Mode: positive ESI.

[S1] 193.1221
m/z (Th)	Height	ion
193.1221	22	C12H17O2+ precursor
178.0774	2
175.1116	29	C12H15O+ (H2O lost)
175.0753	2
157.1012	8	C12H13+ (2 H2O lost)
151.0753	2
150.1280	2
149.0963	1
147.1167	19	C11H15+ (CH2O2 lost)
147.0803	7	C10H11O+ (C2H6O lost)
142.0779	2
133.1011	100	C10H13+ (C2H4O2 lost)
133.0648	10	C9H9O+ (C3H8O lost)
131.0855	10	C10H11+ (C2H6O2 lost)
129.0698	6	C10H9+ (C2H8O2 lost)
121.0648	1
119.0855	22	C9H11+ (C3H6O2 lost)
117.0698	1
109.0646	3
107.0854	2
107.0491	2
105.0699	27	C8H9+ (C4H8O2 lost)
99.0440	1
95.0493	2
93.0699	9	C7H9+
91.0542	16	C7H7+
85.0285	1
83.0492	1
81.0700	3
81.0336	2
79.0544	5	C6H7+
71.0494	3
69.0701	1
67.0545	2
55.0548	3
55.0183	2
Call: The ion is C12H17O2+. (p = 1.00). RT = 235 s

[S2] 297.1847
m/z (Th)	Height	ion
297.1845	100	C20H25O2+ precursor
279.1745	29	C20H23O+ (H2O lost)
261.1638	13	C20H21+ (2 H2O lost)
251.1798	12	C19H23+ (CH2O2 lost)
237.1634	15	C18H21+ (C2H4O2 lost)
237.1273	7	C17H17O+ (C3H8O lost)
235.1483	9	C18H19+ (C2H6O2 lost)
219.1167	8	C17H15+ (C3H10O2 lost)
213.1272	13	C15H17O+ (C5H8O lost)
209.1324	12	C16H17+ (C4H8O2 lost)
199.1118	7	C14H15O+ (C6H10O lost)
197.1323	10	C15H17+
195.1165	16	C15H15+
185.1326	7	C14H17+
183.1167	19	C14H15+
181.1011	16	C14H13+
173.0957	6	C12H13O+
171.1166	7	C13H15+
169.1012	20	C13H13+
167.0858	8	C13H11+
157.1013	9	C12H13+
155.0856	14	C12H11+
145.1014	9	C11H13+
143.0856	9	C11H11+
141.0700	9	C11H9+
131.0853	13	C10H11+
129.0697	9	C10H9+
119.0854	7	C9H11+
117.0700	6	C9H9+
105.0697	11	C8H9+
95.0856	7	C7H11+
93.0698	9	C7H9+
91.0542	8	C7H7+
81.0700	9	C6H9+
79.0544	7	C6H7+
67.0546	6	C5H7+
Call: The ion is C20H25O2+. (p = 1.00). RT = 237 s

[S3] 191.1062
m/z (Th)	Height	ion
191.1065	82	C12H15O2+ precursor
173.1322	3
173.0961	25	C12H13O+ (H2O lost)
163.1119	7	C11H15O+ (CO lost)
163.0748	3
155.0851	8	C12H11+ (2 H2O lost)
149.0960	43	C10H13O+ (C2H2O lost)
149.0594	4	C9H9O2+ (C3H6 lost)
147.0804	10	C10H11O+ (C2H4O lost)
145.1011	28	C11H13+ (CH2O2 lost)
145.0647	5	C10H9O+ (C2H6O lost)
135.0802	2
133.0647	100	C9H9O+ (C3H6O lost)
131.0854	78	C10H11+ (C2H4O2 lost)
131.0491	3
129.0698	10	C10H9+ (C2H6O2 lost)
121.1011	9	C9H13+ (C3H2O2 lost)
121.0647	4
119.0856	4	C9H11+ (C3H4O2 lost)
117.0698	15	C9H9+ (C3H6O2 lost)
109.0648	5	C7H9O+ (C5H6O lost)
109.0283	8	C6H5O2+ (C6H10 lost)
107.0855	5	C8H11+ (C4H4O2 lost)
107.0491	7	C7H7O+ (C5H8O lost)
105.0699	13	C8H9+ (C4H6O2 lost)
97.0647	3
95.0490	10	C6H7O+ (C6H8O lost)
93.0699	10	C7H9+ (C5H6O2 lost)
91.0542	15	C7H7+
83.0493	2
81.0700	6	C6H9+
81.0336	3
79.0543	7	C6H7+
67.0546	5	C5H7+
57.0339	3
55.0182	4	C3H3O+
Call: The ion is C12H15O2+. (p = 1.00). RT = 239 s

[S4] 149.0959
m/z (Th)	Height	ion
149.0961	100	C10H13O+ precursor
133.0317	3
131.0855	22	C10H11+ (H2O lost)
131.0489	3
129.0697	2
121.1011	7	C9H13+ (CO lost)
121.0647	3	C8H9O+ (C2H4 lost)
121.0284	1
119.0855	1
116.0619	1
107.0855	7	C8H11+ (C2H2O lost)
107.0491	22	C7H7O+ (C3H6 lost)
105.0698	6	C8H9+ (C2H4O lost)
104.0528	4
103.0540	1	C8H7+ (C2H6O lost)
102.0548	1
95.0491	2	C6H7O+ (C4H6 lost)
93.0698	22	C7H9+ (C3H4O lost)
91.0542	10	C7H7+ (C3H6O lost)
83.0492	2	C5H7O+ (C5H6 lost)
81.0700	3	C6H9+ (C4H4O lost)
81.0336	1	C5H5O+ (C5H8 lost)
79.0543	12	C6H7+ (C4H6O lost)
69.0702	1
67.0545	3	C5H7+ (C5H6O lost)
61.0110	1
56.0499	4
55.0546	1	C4H7+ (C6H6O lost)
55.0183	6	C3H3O+ (C7H10 lost)
Call: The ion is C10H13O+. (p = 1.00) May be an in-source fragment of S3. RT = 240 s

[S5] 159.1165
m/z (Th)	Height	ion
159.1168	100	C12H15+ precursor
157.1012	2
144.0934	11	C11H12+•
144.0569	1
143.0852	1
141.0907	1
141.0699	2
132.0809	1
131.0854	29	C10H11+ (C2H4 lost)
131.0488	1
130.0777	2
129.0698	4	C10H9+ (C2H6 lost)
128.0619	1
123.0803	9
119.0854	3	C9H11+ (C3H4 lost)
117.0698	21	C9H9+ (C3H6 lost)
116.0616	1
115.0541	1
111.0804	24
105.0698	8	C8H9+ (C4H6 lost)
101.0597	3
97.0647	1
95.0855	9	C7H11+ (C5H4 lost)
95.0487	1
93.0698	22	C7H9+ (C5H6 lost)
91.0542	6	C7H7+ (C5H8 lost)
85.0648	3
85.0285	1
83.0492	12
81.0700	17	C6H9+ (C6H6 lost)
81.0332	1
79.0543	4	C6H7+ (C6H8 lost)
67.0546	4	C5H7+ (C7H8 lost)
55.0543	1	C4H7+
55.0184	1
Call: The ion is C12H15+. (p = 1.00). RT = 243 s

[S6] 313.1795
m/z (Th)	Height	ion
313.1801	100	C20H25O3+ precursor
295.1690	31	C20H23O2+ (H2O lost)
277.1583	12	C20H21O+ (2 H2O lost)
267.1746	12	C19H23O+ (CH2O2 lost)
211.1114	16	C15H15O+
199.1121	13	C14H15O+
197.0961	12	C14H13O+
185.0959	19	C13H13O+
183.1165	19	C14H15+
181.1009	15	C14H13+
173.0960	12	C12H13O+
169.1011	13	C13H13+
161.0958	12	C11H13O+
157.1011	17	C12H13+
155.0854	19	C12H11+
147.0803	20	C10H11O+
145.1012	16	C11H13+
143.0854	21	C11H11+
135.0803	15	C9H11O+
133.0646	12	C9H9O+
131.0854	22	C10H11+
129.0697	21	C10H9+
121.0648	20	C8H9O+
119.0855	15	C9H11+
117.0698	21	C9H9+
109.0648	23	C7H9O+
107.0856	12	C8H11+
107.0491	16	C7H7O+
105.0698	22	C8H9+
95.0856	12	C7H11+
93.0699	16	C7H9+
91.0542	22	C7H7+
87.0441	17	C4H7O2+
81.0700	22	C6H9+
79.0544	21	C6H7+
57.0339	13	C3H5O+
Call: The ion is C20H25O3+. (p = 1.00). RT = 250 s

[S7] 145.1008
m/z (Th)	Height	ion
145.1011	100	C11H13+ precursor
143.0855	4
130.0779	10	C10H10+•
129.0699	2	C10H9+ (CH4 lost)
128.0615	1
122.0192	6
121.9660	7
117.0698	27	C9H9+ (C2H4 lost)
116.0624	1
115.0542	3	C9H7+ (C2H6 lost)
105.0698	11	C8H9+ (C3H4 lost)
103.9554	1
103.0545	1
97.0075	1
91.0542	7	C7H7+ (C4H6 lost)
79.0543	1
71.0493	1
67.0546	1
62.9294	1
Call: The ion is C11H13+. (p = 1.00). RT = 250 s

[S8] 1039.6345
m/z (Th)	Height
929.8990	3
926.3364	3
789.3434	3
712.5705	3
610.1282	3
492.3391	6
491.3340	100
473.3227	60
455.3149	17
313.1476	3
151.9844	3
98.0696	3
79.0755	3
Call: No confident match or formula. RT = 251 s

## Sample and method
Source given for the study: environmental samples
Instrument: Q Exactive
Study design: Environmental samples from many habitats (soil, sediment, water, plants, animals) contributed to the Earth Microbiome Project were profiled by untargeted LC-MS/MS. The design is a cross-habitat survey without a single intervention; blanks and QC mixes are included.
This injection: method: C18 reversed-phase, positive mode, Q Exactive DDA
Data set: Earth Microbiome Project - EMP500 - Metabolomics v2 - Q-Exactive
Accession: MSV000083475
